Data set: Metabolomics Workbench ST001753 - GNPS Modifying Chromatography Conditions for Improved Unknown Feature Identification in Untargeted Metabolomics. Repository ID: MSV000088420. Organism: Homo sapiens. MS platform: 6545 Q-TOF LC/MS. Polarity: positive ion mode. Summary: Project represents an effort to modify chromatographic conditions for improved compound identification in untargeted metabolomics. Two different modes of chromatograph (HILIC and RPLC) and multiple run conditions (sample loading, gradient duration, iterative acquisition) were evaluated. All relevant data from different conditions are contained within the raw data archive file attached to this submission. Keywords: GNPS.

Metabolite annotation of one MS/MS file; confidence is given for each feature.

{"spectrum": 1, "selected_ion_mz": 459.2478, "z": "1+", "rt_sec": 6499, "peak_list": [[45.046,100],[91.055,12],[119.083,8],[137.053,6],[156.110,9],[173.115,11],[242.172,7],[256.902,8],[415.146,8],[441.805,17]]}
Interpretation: No confident match or formula.

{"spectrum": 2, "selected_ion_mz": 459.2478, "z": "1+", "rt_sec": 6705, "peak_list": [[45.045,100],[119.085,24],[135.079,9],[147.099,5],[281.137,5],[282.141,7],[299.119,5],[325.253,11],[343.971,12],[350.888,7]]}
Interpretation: Unknown.

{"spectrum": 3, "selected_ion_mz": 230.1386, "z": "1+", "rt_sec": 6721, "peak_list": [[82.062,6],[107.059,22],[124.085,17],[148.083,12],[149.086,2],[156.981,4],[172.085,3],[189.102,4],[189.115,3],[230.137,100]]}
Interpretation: Unknown.

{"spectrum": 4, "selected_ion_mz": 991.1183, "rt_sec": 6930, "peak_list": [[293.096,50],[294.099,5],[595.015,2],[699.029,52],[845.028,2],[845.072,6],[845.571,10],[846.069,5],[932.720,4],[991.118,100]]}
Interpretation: No annotation.

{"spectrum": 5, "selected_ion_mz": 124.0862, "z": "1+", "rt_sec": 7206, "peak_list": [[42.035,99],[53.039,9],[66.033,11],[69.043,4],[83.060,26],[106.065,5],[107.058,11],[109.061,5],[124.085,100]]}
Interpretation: Not annotated.

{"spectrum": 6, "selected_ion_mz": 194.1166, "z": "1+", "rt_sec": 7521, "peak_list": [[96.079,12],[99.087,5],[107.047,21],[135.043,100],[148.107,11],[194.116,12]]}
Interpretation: Likely formula C11H15NO2 ([M+H]+, ion C11H16NO2+). Confidence 0.97.
Peak formulas, by exact mass: m/z 194.116 C11H16NO2+ precursor | m/z 135.043 C8H7O2+ | m/z 96.079 C6H10N+
Structure candidates for C11H15NO2 [M+H]+, most likely first: 2-phenyl-2-(propylamino)acetic acid, CCCNC(C(=O)O)c1ccccc1 0.49 | not listed 0.51

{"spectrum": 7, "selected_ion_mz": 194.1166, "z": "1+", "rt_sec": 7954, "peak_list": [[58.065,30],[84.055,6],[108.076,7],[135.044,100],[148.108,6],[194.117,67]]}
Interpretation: Likely formula C11H15NO2 ([M+H]+, ion C11H16NO2+). Confidence 0.96.
Peak formulas, by exact mass: m/z 194.117 C11H16NO2+ precursor | m/z 135.044 C8H7O2+ | m/z 58.065 C3H8N+
Structure candidates for C11H15NO2 [M+H]+, most likely first: 1,3-Benzodioxolylbutanamine, CCC(N)Cc1ccc2c(c1)OCO2 0.06 | 3-[[ethyl(methyl)amino]methyl]benzoic acid, CCN(C)Cc1cccc(C(=O)O)c1 0.04 | CNC(C)Cc1cccc(C(=O)O)c1 (in silico) 0.03 | not listed 0.87

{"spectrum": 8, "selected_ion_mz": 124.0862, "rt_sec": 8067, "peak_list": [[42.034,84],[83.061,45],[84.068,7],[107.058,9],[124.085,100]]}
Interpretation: No annotation.

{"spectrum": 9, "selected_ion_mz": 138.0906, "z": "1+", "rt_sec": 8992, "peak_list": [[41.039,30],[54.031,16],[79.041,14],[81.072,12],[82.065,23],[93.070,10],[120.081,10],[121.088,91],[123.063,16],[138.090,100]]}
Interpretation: No annotation.

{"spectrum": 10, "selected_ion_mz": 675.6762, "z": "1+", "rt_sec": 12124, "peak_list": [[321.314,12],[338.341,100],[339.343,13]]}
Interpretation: Composition C44H87N2O2+; not identified further. Likely class: Fatty Acyls. Confidence 0.99.
Peak formulas, by exact mass: m/z 338.341 C22H44NO+ | m/z 321.314 C22H41O+

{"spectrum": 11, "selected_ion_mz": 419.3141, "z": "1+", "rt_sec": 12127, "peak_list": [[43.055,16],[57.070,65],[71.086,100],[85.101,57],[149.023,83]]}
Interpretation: Neutral formula C26H42O4 ([M+H]+); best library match Bis(3,5,5-trimethylhexyl) phthalate, SMILES CC(CCOC(=O)c1ccccc1C(=O)OCCC(C)CC(C)(C)C)CC(C)(C)C. Regioisomers cannot be ruled out by MS2.
Peak formulas, by exact mass: m/z 149.023 C8H5O3+ | m/z 85.101 C6H13+ | m/z 71.086 C5H11+ | m/z 57.070 C4H9+ | m/z 43.055 C3H7+

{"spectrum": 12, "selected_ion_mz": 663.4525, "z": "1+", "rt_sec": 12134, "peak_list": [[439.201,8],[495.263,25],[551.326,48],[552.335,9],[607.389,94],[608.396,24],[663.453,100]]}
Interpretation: C42H63O4P, seen as [M+H]+. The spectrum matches Tris(2,4-di-tert-butylphenyl)phosphate, c1(C(C)(C)C)ccc(OP(=O)(Oc2ccc(C(C)(C)C)cc2C(C)(C)C)Oc2ccc(C(C)(C)C)cc2C(C)(C)C)c(C(C)(C)C)c1 (MSI level 2). A positional isomer or stereoisomer could give the same spectrum.
Peak formulas, by exact mass: m/z 663.453 C42H64O4P+ precursor | m/z 607.389 C38H56O4P+ | m/z 551.326 C34H48O4P+ | m/z 495.263 C30H40O4P+ | m/z 439.201 C26H32O4P+

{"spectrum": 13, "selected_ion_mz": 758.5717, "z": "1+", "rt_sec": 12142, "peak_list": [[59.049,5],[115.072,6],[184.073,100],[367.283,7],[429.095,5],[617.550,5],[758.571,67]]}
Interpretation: Unknown.

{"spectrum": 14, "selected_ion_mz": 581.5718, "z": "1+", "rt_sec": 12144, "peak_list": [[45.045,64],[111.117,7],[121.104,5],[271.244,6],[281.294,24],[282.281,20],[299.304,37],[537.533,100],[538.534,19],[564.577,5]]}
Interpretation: No confident match or formula.

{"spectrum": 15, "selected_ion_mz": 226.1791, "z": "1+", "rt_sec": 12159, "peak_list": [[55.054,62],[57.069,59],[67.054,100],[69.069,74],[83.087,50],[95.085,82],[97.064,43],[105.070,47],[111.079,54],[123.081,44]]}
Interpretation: Composition C13H24NO2+; not identified further. Confidence 1.00.
Peak formulas, by exact mass: m/z 123.081 C8H11O+ | m/z 111.079 C7H11O+ | m/z 105.070 C8H9+ | m/z 97.064 C6H9O+ | m/z 95.085 C7H11+ | m/z 83.087 C6H11+ | m/z 69.069 C5H9+ | m/z 67.054 C5H7+ | m/z 57.069 C4H9+ | m/z 55.054 C4H7+

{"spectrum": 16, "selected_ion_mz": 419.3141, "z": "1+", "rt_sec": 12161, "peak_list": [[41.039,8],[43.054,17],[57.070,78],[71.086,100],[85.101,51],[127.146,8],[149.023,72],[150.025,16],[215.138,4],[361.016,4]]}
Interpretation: [M+H]+ of Bis(3,5,5-trimethylhexyl) phthalate (C26H42O4); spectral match. CC(CCOC(=O)c1ccccc1C(=O)OCCC(C)CC(C)(C)C)CC(C)(C)C Regioisomers cannot be ruled out by MS2.
Peak formulas, by exact mass: m/z 149.023 C8H5O3+ | m/z 85.101 C6H13+ | m/z 71.086 C5H11+ | m/z 57.070 C4H9+ | m/z 43.054 C3H7+

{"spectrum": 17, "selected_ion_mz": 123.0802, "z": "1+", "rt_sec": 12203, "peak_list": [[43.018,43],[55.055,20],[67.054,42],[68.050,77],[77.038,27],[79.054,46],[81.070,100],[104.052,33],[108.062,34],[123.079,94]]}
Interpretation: Composition C8H11O+; not identified further. Confidence 0.92.
Peak formulas, by exact mass: m/z 123.079 C8H11O+ precursor | m/z 81.070 C6H9+ | m/z 79.054 C6H7+ | m/z 77.038 C6H5+ | m/z 67.054 C5H7+ | m/z 55.055 C4H7+ | m/z 43.018 C2H3O+
Structure candidates for C8H10O [M+H]+, most likely first: 3-methylbicyclo[3.2.0]hept-2-en-6-one, CC1=CC2CC(=O)C2C1 0.11 | bicyclo[4.2.0]oct-4-en-7-one, O=C1CC2CCC=CC12 0.07 | 3-methylbicyclo[3.2.0]hept-3-en-6-one, CC1=CC2C(=O)CC2C1 0.07 | not listed 0.75

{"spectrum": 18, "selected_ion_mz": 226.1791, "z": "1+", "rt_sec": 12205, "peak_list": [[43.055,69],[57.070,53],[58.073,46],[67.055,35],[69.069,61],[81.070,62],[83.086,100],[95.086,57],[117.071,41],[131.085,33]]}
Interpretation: Composition C13H24NO2+; not identified further. Confidence 1.00.
Peak formulas, by exact mass: m/z 131.085 C10H11+ | m/z 117.071 C9H9+ | m/z 95.086 C7H11+ | m/z 83.086 C6H11+ | m/z 81.070 C6H9+ | m/z 69.069 C5H9+ | m/z 67.055 C5H7+ | m/z 57.070 C4H9+ | m/z 43.055 C3H7+

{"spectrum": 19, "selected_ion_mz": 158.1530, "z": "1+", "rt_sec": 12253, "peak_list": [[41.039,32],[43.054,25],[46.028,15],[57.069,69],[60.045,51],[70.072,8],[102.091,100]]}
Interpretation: Likely formula C9H19NO ([M+H]+, ion C9H20NO+). Confidence 0.94.
Peak formulas, by exact mass: m/z 102.091 C5H12NO+ | m/z 60.045 C2H6NO+ | m/z 57.069 C4H9+ | m/z 46.028 CH4NO+ | m/z 43.054 C3H7+ | m/z 41.039 C3H5+

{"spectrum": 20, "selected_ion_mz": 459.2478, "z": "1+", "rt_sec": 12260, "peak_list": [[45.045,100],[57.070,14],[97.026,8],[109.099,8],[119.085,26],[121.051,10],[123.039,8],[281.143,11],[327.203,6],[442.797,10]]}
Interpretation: No confident match or formula.
